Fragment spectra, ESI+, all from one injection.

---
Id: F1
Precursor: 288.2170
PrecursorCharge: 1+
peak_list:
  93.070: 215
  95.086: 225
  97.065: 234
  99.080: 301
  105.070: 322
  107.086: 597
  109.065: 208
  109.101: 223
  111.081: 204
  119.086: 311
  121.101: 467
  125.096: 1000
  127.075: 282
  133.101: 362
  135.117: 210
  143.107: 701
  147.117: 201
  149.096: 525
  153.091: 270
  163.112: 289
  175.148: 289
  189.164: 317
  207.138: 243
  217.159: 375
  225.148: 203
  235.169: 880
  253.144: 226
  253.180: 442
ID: Likely formula C15H26O4 ([M+NH4]+, ion C15H30NO4+). Estimated probability 0.99. RT 5.4 min.
Peak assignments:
93.070 = C7H9+
95.086 = C7H11+
97.065 = C6H9O+
99.080 = C6H11O+
105.070 = C8H9+
107.086 = C8H11+
109.065 = C7H9O+
109.101 = C8H13+
111.081 = C7H11O+
119.086 = C9H11+
121.101 = C9H13+
125.096 = C8H13O+
127.075 = C7H11O2+
133.101 = C10H13+
135.117 = C10H15+
143.107 = C8H15O2+
147.117 = C11H15+
149.096 = C10H13O+
153.091 = C9H13O2+
175.148 = C13H19+
189.164 = C14H21+
207.138 = C13H19O2+
217.159 = C15H21O+
225.148 = C13H21O3+
235.169 = C15H23O2+
253.180 = C15H25O3+

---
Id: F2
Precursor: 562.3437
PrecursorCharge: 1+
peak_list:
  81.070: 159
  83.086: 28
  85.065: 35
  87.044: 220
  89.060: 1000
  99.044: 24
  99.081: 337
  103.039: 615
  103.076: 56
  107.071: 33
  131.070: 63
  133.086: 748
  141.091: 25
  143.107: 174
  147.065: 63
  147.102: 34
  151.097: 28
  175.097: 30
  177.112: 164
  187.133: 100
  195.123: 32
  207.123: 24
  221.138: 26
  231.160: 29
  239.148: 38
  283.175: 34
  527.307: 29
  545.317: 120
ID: Likely formula C24H48O13 ([M+NH4]+, ion C24H52NO13+). Estimated probability 1.00. RT 5.4 min.
Peak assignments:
81.070 = C6H9+
87.044 = C4H7O2+
89.060 = C4H9O2+
99.081 = C6H11O+
103.039 = C4H7O3+
103.076 = C5H11O2+
131.070 = C6H11O3+
133.086 = C6H13O3+
143.107 = C8H15O2+
147.065 = C6H11O4+
177.112 = C8H17O4+
187.133 = C10H19O3+
545.317 = C24H49O13+

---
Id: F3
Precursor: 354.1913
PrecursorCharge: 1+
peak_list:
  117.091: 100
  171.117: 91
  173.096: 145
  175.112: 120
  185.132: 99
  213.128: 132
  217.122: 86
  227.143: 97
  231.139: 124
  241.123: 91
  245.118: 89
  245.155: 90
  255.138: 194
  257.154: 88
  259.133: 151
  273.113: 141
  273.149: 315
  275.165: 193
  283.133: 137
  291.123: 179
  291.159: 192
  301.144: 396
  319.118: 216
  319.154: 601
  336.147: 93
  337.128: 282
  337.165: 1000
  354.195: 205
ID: Composition C18H28NO6+; not identified further. Estimated probability 1.00. RT 5.4 min.
Peak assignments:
117.091 = C6H13O2+
171.117 = C13H15+
173.096 = C12H13O+
175.112 = C12H15O+
185.132 = C14H17+
213.128 = C15H17O+
217.122 = C14H17O2+
227.143 = C16H19O+
231.139 = C15H19O2+
241.123 = C16H17O2+
245.118 = C15H17O3+
245.155 = C16H21O2+
255.138 = C17H19O2+
257.154 = C17H21O2+
259.133 = C16H19O3+
273.113 = C16H17O4+
273.149 = C17H21O3+
275.165 = C17H23O3+
283.133 = C18H19O3+
291.123 = C16H19O5+
291.159 = C17H23O4+
301.144 = C18H21O4+
319.154 = C18H23O5+
337.165 = C18H25O6+
354.195 = C18H28NO6+ precursor

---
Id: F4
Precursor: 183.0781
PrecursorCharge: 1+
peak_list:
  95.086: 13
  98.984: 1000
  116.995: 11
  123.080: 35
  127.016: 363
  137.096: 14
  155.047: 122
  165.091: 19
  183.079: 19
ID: C6H15O4P, seen as [M+H]+; assigned to Triethyl phosphate, CCOP(=O)(OCC)OCC. Estimated probability 0.98. RT 5.4 min.
Possible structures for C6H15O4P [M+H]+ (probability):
Triethyl phosphate, CCOP(=O)(OCC)OCC: 0.98
none of these: 0.02
Peak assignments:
98.984 = H4O4P+
127.016 = C2H8O4P+
155.047 = C4H12O4P+
183.079 = C6H16O4P+ precursor

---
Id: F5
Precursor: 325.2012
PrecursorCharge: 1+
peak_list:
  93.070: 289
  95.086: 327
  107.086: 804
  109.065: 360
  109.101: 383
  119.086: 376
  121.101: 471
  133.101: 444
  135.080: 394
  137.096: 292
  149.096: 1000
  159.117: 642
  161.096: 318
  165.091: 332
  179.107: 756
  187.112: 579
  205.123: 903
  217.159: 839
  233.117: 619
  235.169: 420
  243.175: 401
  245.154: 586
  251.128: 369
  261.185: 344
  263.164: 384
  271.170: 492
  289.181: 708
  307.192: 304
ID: Composition C18H29O5+; not identified further. Estimated probability 1.00. RT 5.5 min.
Peak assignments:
93.070 = C7H9+
95.086 = C7H11+
107.086 = C8H11+
109.065 = C7H9O+
109.101 = C8H13+
119.086 = C9H11+
121.101 = C9H13+
133.101 = C10H13+
135.080 = C9H11O+
137.096 = C9H13O+
149.096 = C10H13O+
159.117 = C12H15+
161.096 = C11H13O+
165.091 = C10H13O2+
179.107 = C11H15O2+
205.123 = C13H17O2+
217.159 = C15H21O+
235.169 = C15H23O2+
243.175 = C17H23O+
245.154 = C16H21O2+
251.128 = C14H19O4+
261.185 = C17H25O2+
263.164 = C16H23O3+
271.170 = C18H23O2+
307.192 = C18H27O4+

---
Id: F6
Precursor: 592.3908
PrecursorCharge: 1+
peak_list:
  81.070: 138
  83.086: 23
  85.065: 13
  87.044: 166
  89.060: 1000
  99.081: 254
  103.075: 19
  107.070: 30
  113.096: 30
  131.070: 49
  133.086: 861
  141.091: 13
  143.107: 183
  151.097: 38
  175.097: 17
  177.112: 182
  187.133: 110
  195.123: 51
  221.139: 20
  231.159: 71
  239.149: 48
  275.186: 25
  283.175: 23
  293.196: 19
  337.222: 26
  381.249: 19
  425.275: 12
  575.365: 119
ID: Likely formula C26H54O13 ([M+NH4]+, ion C26H58NO13+). Likely class: Organooxygen compounds. Estimated probability 0.99. RT 5.5 min.
Peak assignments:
81.070 = C6H9+
87.044 = C4H7O2+
89.060 = C4H9O2+
99.081 = C6H11O+
131.070 = C6H11O3+
133.086 = C6H13O3+
143.107 = C8H15O2+
177.112 = C8H17O4+
187.133 = C10H19O3+
195.123 = C8H19O5+
231.159 = C12H23O4+
239.149 = C10H23O6+
575.365 = C26H55O13+

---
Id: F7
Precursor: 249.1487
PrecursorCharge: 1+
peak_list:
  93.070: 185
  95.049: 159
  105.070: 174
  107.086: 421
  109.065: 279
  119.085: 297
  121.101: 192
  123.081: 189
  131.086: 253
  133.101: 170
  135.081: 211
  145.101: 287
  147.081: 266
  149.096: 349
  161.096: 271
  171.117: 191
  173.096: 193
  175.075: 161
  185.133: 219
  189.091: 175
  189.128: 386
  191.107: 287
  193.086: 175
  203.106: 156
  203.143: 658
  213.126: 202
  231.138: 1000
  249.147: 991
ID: Composition C15H21O3+; not identified further. Likely class: Prenol lipids. Estimated probability 1.00. RT 5.5 min.
Peak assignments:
93.070 = C7H9+
95.049 = C6H7O+
105.070 = C8H9+
107.086 = C8H11+
109.065 = C7H9O+
119.085 = C9H11+
121.101 = C9H13+
123.081 = C8H11O+
131.086 = C10H11+
133.101 = C10H13+
135.081 = C9H11O+
145.101 = C11H13+
147.081 = C10H11O+
149.096 = C10H13O+
161.096 = C11H13O+
171.117 = C13H15+
173.096 = C12H13O+
175.075 = C11H11O2+
185.133 = C14H17+
189.091 = C12H13O2+
189.128 = C13H17O+
191.107 = C12H15O2+
193.086 = C11H13O3+
203.106 = C13H15O2+
203.143 = C14H19O+
231.138 = C15H19O2+
249.147 = C15H21O3+ precursor

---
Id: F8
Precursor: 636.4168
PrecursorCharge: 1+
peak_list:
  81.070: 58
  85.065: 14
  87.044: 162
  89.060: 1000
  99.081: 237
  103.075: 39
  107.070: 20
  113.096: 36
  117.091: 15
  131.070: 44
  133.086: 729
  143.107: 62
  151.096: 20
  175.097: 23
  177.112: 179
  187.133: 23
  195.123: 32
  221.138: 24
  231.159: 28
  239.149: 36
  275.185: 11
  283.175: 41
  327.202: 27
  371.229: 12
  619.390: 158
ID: Likely formula C28H58O14 ([M+NH4]+, ion C28H62NO14+). Estimated probability 0.99. RT 5.5 min.
Peak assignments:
81.070 = C6H9+
87.044 = C4H7O2+
89.060 = C4H9O2+
99.081 = C6H11O+
131.070 = C6H11O3+
133.086 = C6H13O3+
143.107 = C8H15O2+
177.112 = C8H17O4+
283.175 = C12H27O7+
619.390 = C28H59O14+

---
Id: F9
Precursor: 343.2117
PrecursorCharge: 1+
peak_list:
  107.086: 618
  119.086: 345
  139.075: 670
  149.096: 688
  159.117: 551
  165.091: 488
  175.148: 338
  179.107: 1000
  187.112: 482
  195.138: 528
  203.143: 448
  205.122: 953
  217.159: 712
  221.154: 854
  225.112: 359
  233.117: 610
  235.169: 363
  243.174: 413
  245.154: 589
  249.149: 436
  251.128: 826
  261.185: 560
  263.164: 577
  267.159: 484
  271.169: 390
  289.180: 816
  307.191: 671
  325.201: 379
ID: Likely formula C18H30O6 ([M+H]+, ion C18H31O6+). Estimated probability 0.91. RT 5.5 min.
Peak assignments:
107.086 = C8H11+
119.086 = C9H11+
139.075 = C8H11O2+
149.096 = C10H13O+
159.117 = C12H15+
165.091 = C10H13O2+
175.148 = C13H19+
179.107 = C11H15O2+
187.112 = C13H15O+
195.138 = C12H19O2+
217.159 = C15H21O+
221.154 = C14H21O2+
225.112 = C12H17O4+
235.169 = C15H23O2+
243.174 = C17H23O+
245.154 = C16H21O2+
249.149 = C15H21O3+
261.185 = C17H25O2+
263.164 = C16H23O3+
267.159 = C15H23O4+
271.169 = C18H23O2+
289.180 = C18H25O3+
307.191 = C18H27O4+
325.201 = C18H29O5+

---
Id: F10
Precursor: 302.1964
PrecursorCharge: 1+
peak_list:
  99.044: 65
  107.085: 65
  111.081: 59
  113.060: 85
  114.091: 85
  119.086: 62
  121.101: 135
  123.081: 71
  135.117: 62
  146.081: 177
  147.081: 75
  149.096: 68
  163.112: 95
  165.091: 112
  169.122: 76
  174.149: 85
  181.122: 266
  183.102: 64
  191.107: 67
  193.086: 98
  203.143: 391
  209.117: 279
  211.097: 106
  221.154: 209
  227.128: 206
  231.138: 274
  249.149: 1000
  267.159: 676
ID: Composition C15H28NO5+; not identified further. Estimated probability 1.00. RT 5.6 min.
Peak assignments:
99.044 = C5H7O2+
107.085 = C8H11+
111.081 = C7H11O+
113.060 = C6H9O2+
119.086 = C9H11+
121.101 = C9H13+
123.081 = C8H11O+
135.117 = C10H15+
147.081 = C10H11O+
149.096 = C10H13O+
163.112 = C11H15O+
165.091 = C10H13O2+
169.122 = C10H17O2+
174.149 = C9H20NO2+
181.122 = C11H17O2+
183.102 = C10H15O3+
191.107 = C12H15O2+
203.143 = C14H19O+
209.117 = C12H17O3+
221.154 = C14H21O2+
227.128 = C12H19O4+
231.138 = C15H19O2+
249.149 = C15H21O3+
267.159 = C15H23O4+

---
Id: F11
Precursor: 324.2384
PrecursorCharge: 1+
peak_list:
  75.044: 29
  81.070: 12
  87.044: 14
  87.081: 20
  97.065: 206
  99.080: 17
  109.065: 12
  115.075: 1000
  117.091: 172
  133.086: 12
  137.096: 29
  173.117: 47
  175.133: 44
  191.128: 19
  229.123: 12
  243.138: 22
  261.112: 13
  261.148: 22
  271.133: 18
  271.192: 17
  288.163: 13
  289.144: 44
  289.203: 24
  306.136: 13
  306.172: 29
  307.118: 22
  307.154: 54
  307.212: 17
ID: Likely formula C15H30O6 ([M+NH4]+, ion C15H34NO6+). Estimated probability 1.00. RT 5.6 min.
Peak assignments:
97.065 = C6H9O+
115.075 = C6H11O2+
117.091 = C6H13O2+
173.117 = C9H17O3+
175.133 = C9H19O3+

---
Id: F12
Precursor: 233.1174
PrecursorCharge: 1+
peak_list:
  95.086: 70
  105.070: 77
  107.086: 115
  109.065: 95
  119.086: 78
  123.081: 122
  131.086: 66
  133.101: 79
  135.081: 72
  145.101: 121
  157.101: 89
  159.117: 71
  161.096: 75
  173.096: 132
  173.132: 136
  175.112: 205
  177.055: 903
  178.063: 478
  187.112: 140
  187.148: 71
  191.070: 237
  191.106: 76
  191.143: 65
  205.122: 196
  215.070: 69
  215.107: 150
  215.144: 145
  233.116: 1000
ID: Composition C14H17O3+; not identified further. Estimated probability 1.00. RT 5.6 min.
Peak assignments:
95.086 = C7H11+
105.070 = C8H9+
107.086 = C8H11+
109.065 = C7H9O+
119.086 = C9H11+
123.081 = C8H11O+
131.086 = C10H11+
133.101 = C10H13+
135.081 = C9H11O+
145.101 = C11H13+
157.101 = C12H13+
159.117 = C12H15+
161.096 = C11H13O+
173.096 = C12H13O+
175.112 = C12H15O+
177.055 = C10H9O3+
178.063 = C10H10O3+•
187.112 = C13H15O+
191.070 = C11H11O3+
191.106 = C12H15O2+
205.122 = C13H17O2+
215.107 = C14H15O2+
233.116 = C14H17O3+ precursor

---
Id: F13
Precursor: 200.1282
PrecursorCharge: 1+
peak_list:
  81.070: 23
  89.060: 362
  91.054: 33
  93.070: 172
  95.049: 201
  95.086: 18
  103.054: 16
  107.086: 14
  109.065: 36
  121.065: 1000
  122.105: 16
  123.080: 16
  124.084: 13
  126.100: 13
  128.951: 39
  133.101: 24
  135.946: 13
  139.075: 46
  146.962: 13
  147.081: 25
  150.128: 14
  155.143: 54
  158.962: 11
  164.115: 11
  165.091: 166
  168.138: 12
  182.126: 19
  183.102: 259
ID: Composition C10H18NO3+; not identified further. Estimated probability 1.00. RT 5.6 min.
Peak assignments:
89.060 = C4H9O2+
93.070 = C7H9+
95.049 = C6H7O+
121.065 = C8H9O+
139.075 = C8H11O2+
165.091 = C10H13O2+
183.102 = C10H15O3+

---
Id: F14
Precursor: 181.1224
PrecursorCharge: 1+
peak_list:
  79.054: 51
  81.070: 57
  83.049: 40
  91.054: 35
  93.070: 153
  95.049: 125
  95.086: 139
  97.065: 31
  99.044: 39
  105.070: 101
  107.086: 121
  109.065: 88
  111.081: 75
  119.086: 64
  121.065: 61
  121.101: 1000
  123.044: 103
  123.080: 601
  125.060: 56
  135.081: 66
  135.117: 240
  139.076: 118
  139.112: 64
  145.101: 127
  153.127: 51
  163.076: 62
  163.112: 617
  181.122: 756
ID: Composition C11H17O2+; not identified further. Estimated probability 1.00. RT 5.6 min.
Peak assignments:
79.054 = C6H7+
81.070 = C6H9+
83.049 = C5H7O+
93.070 = C7H9+
95.049 = C6H7O+
95.086 = C7H11+
105.070 = C8H9+
107.086 = C8H11+
109.065 = C7H9O+
111.081 = C7H11O+
119.086 = C9H11+
121.065 = C8H9O+
121.101 = C9H13+
123.044 = C7H7O2+
123.080 = C8H11O+
125.060 = C7H9O2+
135.081 = C9H11O+
135.117 = C10H15+
139.076 = C8H11O2+
139.112 = C9H15O+
145.101 = C11H13+
153.127 = C10H17O+
163.112 = C11H15O+
181.122 = C11H17O2+ precursor

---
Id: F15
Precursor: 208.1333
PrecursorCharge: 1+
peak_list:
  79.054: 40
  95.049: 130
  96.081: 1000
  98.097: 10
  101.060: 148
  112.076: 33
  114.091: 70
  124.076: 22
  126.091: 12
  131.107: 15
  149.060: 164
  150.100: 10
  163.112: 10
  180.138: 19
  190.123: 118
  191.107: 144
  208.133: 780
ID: Composition C12H18NO2+; not identified further. Estimated probability 1.00. RT 5.7 min.
Peak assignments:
79.054 = C6H7+
95.049 = C6H7O+
96.081 = C6H10N+
101.060 = C5H9O2+
114.091 = C6H12NO+
149.060 = C9H9O2+
190.123 = C12H16NO+
191.107 = C12H15O2+
208.133 = C12H18NO2+ precursor

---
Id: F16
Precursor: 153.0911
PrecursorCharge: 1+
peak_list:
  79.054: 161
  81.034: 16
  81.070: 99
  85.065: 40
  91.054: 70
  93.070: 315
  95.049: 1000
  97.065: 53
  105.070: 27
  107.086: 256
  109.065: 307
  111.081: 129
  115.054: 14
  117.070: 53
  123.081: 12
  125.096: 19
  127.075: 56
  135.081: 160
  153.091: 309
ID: Composition C9H13O2+; not identified further. Possibly formed in the source. Estimated probability 1.00. RT 5.7 min.
Peak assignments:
79.054 = C6H7+
81.070 = C6H9+
85.065 = C5H9O+
91.054 = C7H7+
93.070 = C7H9+
95.049 = C6H7O+
97.065 = C6H9O+
107.086 = C8H11+
109.065 = C7H9O+
111.081 = C7H11O+
117.070 = C9H9+
127.075 = C7H11O2+
135.081 = C9H11O+
153.091 = C9H13O2+ precursor

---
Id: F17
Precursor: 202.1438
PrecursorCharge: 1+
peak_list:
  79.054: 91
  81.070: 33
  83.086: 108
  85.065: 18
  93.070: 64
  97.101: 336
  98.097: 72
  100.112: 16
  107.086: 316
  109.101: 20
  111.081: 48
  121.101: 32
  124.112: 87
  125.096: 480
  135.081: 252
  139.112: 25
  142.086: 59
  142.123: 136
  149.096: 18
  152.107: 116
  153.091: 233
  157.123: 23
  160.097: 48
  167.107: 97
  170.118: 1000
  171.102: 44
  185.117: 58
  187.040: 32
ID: Likely formula C10H19NO3 ([M+H]+, ion C10H20NO3+). Likely class: Fatty Acyls. Estimated probability 0.99. RT 5.7 min.
Possible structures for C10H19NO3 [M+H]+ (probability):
methyl 9-amino-9-oxononanoate, COC(=O)CCCCCCCC(N)=O: 0.42
10-amino-10-oxodecanoic acid, NC(=O)CCCCCCCCC(=O)O: 0.03
8-amino-3,6-dimethyl-8-oxooctanoic acid, CC(CCC(C)CC(=O)O)CC(N)=O: 0.03
none of these: 0.52
Peak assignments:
79.054 = C6H7+
83.086 = C6H11+
93.070 = C7H9+
97.101 = C7H13+
98.097 = C6H12N+
107.086 = C8H11+
111.081 = C7H11O+
124.112 = C8H14N+
125.096 = C8H13O+
135.081 = C9H11O+
142.086 = C7H12NO2+
142.123 = C8H16NO+
152.107 = C9H14NO+
153.091 = C9H13O2+
160.097 = C7H14NO3+
167.107 = C10H15O2+
170.118 = C9H16NO2+
171.102 = C9H15O3+
185.117 = C10H17O3+

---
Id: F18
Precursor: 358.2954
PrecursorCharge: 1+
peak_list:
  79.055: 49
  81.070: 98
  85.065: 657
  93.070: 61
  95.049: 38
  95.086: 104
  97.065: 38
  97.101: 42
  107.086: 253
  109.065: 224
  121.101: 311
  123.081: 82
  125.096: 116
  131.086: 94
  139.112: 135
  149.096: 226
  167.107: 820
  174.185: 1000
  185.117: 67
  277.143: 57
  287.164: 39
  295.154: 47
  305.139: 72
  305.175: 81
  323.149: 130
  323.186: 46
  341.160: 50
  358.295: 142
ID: Precursor ion composition C20H40NO4+; no structure assigned. RT 5.7 min.
Peak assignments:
79.055 = C6H7+
81.070 = C6H9+
85.065 = C5H9O+
93.070 = C7H9+
95.086 = C7H11+
97.101 = C7H13+
107.086 = C8H11+
109.065 = C7H9O+
121.101 = C9H13+
123.081 = C8H11O+
125.096 = C8H13O+
131.086 = C10H11+
139.112 = C9H15O+
149.096 = C10H13O+
167.107 = C10H15O2+
174.185 = C10H24NO+
185.117 = C10H17O3+
358.295 = C20H40NO4+ precursor

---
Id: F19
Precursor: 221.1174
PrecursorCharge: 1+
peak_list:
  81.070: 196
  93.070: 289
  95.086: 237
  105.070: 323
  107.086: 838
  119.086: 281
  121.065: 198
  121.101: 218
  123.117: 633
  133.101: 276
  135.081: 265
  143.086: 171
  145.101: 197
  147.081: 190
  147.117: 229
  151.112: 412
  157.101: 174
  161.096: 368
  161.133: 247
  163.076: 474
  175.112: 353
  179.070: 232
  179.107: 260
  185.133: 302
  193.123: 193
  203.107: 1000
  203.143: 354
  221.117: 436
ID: Composition C13H17O3+; not identified further. Estimated probability 1.00. RT 5.7 min.
Peak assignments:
81.070 = C6H9+
93.070 = C7H9+
95.086 = C7H11+
105.070 = C8H9+
107.086 = C8H11+
119.086 = C9H11+
121.065 = C8H9O+
121.101 = C9H13+
123.117 = C9H15+
133.101 = C10H13+
135.081 = C9H11O+
143.086 = C11H11+
145.101 = C11H13+
147.081 = C10H11O+
147.117 = C11H15+
151.112 = C10H15O+
157.101 = C12H13+
161.096 = C11H13O+
163.076 = C10H11O2+
175.112 = C12H15O+
179.070 = C10H11O3+
179.107 = C11H15O2+
193.123 = C12H17O2+
203.107 = C13H15O2+
221.117 = C13H17O3+ precursor

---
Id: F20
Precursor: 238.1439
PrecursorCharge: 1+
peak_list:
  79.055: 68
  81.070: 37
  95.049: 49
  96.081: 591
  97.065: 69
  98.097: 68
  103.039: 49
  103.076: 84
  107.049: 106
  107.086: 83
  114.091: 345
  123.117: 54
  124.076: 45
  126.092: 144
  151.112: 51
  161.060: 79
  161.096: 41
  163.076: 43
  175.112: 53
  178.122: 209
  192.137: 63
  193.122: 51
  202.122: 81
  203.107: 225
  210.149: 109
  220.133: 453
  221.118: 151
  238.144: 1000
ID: Composition C13H20NO3+; not identified further. Estimated probability 0.95. RT 5.7 min.
Peak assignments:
79.055 = C6H7+
81.070 = C6H9+
95.049 = C6H7O+
96.081 = C6H10N+
97.065 = C6H9O+
98.097 = C6H12N+
103.039 = C4H7O3+
103.076 = C5H11O2+
107.049 = C7H7O+
107.086 = C8H11+
114.091 = C6H12NO+
123.117 = C9H15+
124.076 = C7H10NO+
126.092 = C7H12NO+
151.112 = C10H15O+
161.060 = C10H9O2+
161.096 = C11H13O+
163.076 = C10H11O2+
175.112 = C12H15O+
178.122 = C11H16NO+
193.122 = C12H17O2+
202.122 = C13H16NO+
203.107 = C13H15O2+
210.149 = C12H20NO2+
220.133 = C13H18NO2+
221.118 = C13H17O3+
238.144 = C13H20NO3+ precursor

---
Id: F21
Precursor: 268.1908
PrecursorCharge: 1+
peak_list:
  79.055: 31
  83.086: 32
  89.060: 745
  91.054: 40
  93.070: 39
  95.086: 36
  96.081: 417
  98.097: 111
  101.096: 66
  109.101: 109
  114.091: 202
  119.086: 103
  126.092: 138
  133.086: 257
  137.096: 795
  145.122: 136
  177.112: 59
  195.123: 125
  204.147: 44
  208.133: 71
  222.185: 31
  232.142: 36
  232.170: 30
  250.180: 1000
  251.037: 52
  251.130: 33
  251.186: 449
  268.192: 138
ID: Composition C15H26NO3+; not identified further. Estimated probability 1.00. RT 5.7 min.
Peak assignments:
96.081 = C6H10N+
98.097 = C6H12N+
101.096 = C6H13O+
109.101 = C8H13+
114.091 = C6H12NO+
119.086 = C9H11+
126.092 = C7H12NO+
137.096 = C9H13O+
145.122 = C8H17O2+
208.133 = C12H18NO2+
250.180 = C15H24NO2+
268.192 = C15H26NO3+ precursor

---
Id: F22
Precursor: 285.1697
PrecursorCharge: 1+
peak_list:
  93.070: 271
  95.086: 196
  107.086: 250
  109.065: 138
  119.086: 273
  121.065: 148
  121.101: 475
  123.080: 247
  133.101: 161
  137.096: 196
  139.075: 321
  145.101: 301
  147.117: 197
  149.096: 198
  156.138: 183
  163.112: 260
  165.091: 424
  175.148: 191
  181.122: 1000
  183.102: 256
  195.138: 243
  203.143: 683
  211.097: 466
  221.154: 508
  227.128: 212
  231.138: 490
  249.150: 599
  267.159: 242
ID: Likely formula C15H24O5 ([M+H]+, ion C15H25O5+). Estimated probability 0.94. RT 5.7 min.
Peak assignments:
93.070 = C7H9+
95.086 = C7H11+
107.086 = C8H11+
109.065 = C7H9O+
119.086 = C9H11+
121.065 = C8H9O+
121.101 = C9H13+
123.080 = C8H11O+
133.101 = C10H13+
137.096 = C9H13O+
139.075 = C8H11O2+
145.101 = C11H13+
147.117 = C11H15+
149.096 = C10H13O+
163.112 = C11H15O+
165.091 = C10H13O2+
175.148 = C13H19+
181.122 = C11H17O2+
183.102 = C10H15O3+
195.138 = C12H19O2+
203.143 = C14H19O+
211.097 = C11H15O4+
221.154 = C14H21O2+
227.128 = C12H19O4+
231.138 = C15H19O2+
267.159 = C15H23O4+

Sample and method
Source given for the study: environmental samples
Mass spectrometer: Q Exactive
Study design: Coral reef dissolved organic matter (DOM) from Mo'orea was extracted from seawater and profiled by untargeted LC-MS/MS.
Setting: coral reef, Mo'orea
Material: seawater DOM (PPL extract)
Method: Q Exactive LC-MS/MS, PPL extract
Title: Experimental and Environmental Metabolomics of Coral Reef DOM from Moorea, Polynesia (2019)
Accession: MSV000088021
